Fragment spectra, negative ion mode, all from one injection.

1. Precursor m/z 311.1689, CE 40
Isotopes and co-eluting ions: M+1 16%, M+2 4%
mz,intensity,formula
79.956,11,
119.049,9,
170.003,18,
183.011,465,C8H7O3S-
184.019,17,
197.027,50,C9H9O3S-
216.010,15,
311.169,999,C17H27O3S- precursor
Interpretation: C17H27O3S-; most likely C17H28O3S as [M-H]-. No structure assigned. Observed at 433 s.
Candidates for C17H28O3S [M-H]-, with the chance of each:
- 0.13 4-undecan-3-ylbenzenesulfonic acid, CCCCCCCCC(CC)c1ccc(S(=O)(=O)O)cc1
- 0.11 4-undecan-6-ylbenzenesulfonic acid, CCCCCC(CCCCC)c1ccc(S(=O)(=O)O)cc1
- 0.07 C11-LAS, CCCCCCC(CCCC)c1ccc(S(=O)(=O)O)cc1
- 0.07 4-undecan-2-ylbenzenesulfonic acid, CCCCCCCCCC(C)c1ccc(S(=O)(=O)O)cc1
- 0.62 something else

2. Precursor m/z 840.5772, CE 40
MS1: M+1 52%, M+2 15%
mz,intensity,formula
78.957,266,
90.016,150,
115.919,825,
116.920,214,
158.975,227,
174.217,115,
269.249,493,C17H33O2-
294.346,131,
303.233,999,C20H31O2-
780.556,483,C44H79NO8P- loss of C2H4O2
Interpretation: [M+HCOO]- of PC 17:0_20:4, C45H82NO8P (rule-based lipid annotation). Double-bond positions are not determined. Observed at 452 s.

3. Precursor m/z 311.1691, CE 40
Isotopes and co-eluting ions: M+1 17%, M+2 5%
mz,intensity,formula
79.955,12,
119.049,13,
170.003,11,
183.011,482,C8H7O3S-
184.019,24,
197.027,53,C9H9O3S-
216.009,18,
225.058,11,
311.169,999,C17H27O3S- precursor
Interpretation: C17H27O3S-; most likely C17H28O3S as [M-H]-. No structure assigned. Class: Benzene and substituted derivatives. Observed at 449 s.
Candidates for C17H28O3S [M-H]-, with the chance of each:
- 0.13 4-undecan-3-ylbenzenesulfonic acid, CCCCCCCCC(CC)c1ccc(S(=O)(=O)O)cc1
- 0.11 4-undecan-6-ylbenzenesulfonic acid, CCCCCC(CCCCC)c1ccc(S(=O)(=O)O)cc1
- 0.07 C11-LAS, CCCCCCC(CCCC)c1ccc(S(=O)(=O)O)cc1
- 0.07 4-undecan-2-ylbenzenesulfonic acid, CCCCCCCCCC(C)c1ccc(S(=O)(=O)O)cc1
- 0.62 something else

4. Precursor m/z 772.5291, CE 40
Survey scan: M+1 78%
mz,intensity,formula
59.012,63,
78.958,413,
140.011,88,C2H7NO4P-
196.038,43,C5H11NO5P-
229.196,47,C17H25-
283.243,342,C21H31-
327.233,999,C22H31O2-
444.287,68,C23H43NO5P-
462.300,226,
772.530,203,C45H75NO7P- precursor
Interpretation: C45H75NO7P-; most likely C45H76NO7P as [M-H]-. No structure assigned. Class: Glycerophospholipids. Observed at 434 s.

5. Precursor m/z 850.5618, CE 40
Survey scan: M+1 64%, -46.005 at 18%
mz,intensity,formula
78.957,421,
102.000,170,
110.126,159,
132.070,170,
255.232,915,C16H31O2-
327.234,999,
526.791,209,
622.393,222,
790.538,679,C45H77NO8P- loss of C2H4O2
Interpretation: Level 3: PC 16:0_22:6 | C46H80NO8P | [M+HCOO]-. Observed at 452 s.

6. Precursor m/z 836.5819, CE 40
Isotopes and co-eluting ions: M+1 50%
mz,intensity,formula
78.957,317,
152.995,33,
168.042,33,
239.239,30,
303.234,96,
327.234,129,C22H31O2-
329.249,999,C22H33O2-
446.308,32,
464.315,120,C23H47NO6P-
776.561,732,C45H79NO7P- loss of C2H4O2
Interpretation: C47H83NO9P-; most likely C46H82NO7P as [M+HCOO]-. No structure assigned. Class: Glycerophospholipids. Observed at 437 s.

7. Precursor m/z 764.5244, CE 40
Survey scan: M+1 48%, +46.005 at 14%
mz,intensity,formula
59.908,76,
61.987,201,
78.958,231,
135.083,102,
225.282,84,
255.233,176,C16H31O2-
281.249,544,C18H33O2-
303.233,999,C20H31O2-
333.394,89,
764.533,268,
Interpretation: Ion formula C43H75NO8P-; adduct and structure open. Class: Glycerophospholipids. Observed at 432 s.

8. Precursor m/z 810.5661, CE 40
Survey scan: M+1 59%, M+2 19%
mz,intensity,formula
78.957,220,
201.044,76,
283.259,73,
303.233,999,C20H31O2-
464.314,116,C23H47NO6P-
702.692,87,
750.550,540,
Interpretation: C45H81NO9P-; most likely C44H80NO7P as [M+HCOO]-. No structure assigned. Class: Glycerophospholipids. Observed at 440 s.

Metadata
Organism: Mus musculus
Acquired on: Thermo Q Exactive Plus Orbitrap
Study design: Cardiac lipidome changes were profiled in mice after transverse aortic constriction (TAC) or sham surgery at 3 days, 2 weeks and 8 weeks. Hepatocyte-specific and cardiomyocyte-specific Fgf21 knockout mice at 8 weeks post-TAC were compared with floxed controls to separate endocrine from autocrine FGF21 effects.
Time: 8 weeks post-surgery
Genotype: hepatocyte-specific Fgf21 knockout (Alb-Cre)
Material: heart
Method: negative ion mode, reversed phase C18
Treatment: transverse aortic constriction
Dataset: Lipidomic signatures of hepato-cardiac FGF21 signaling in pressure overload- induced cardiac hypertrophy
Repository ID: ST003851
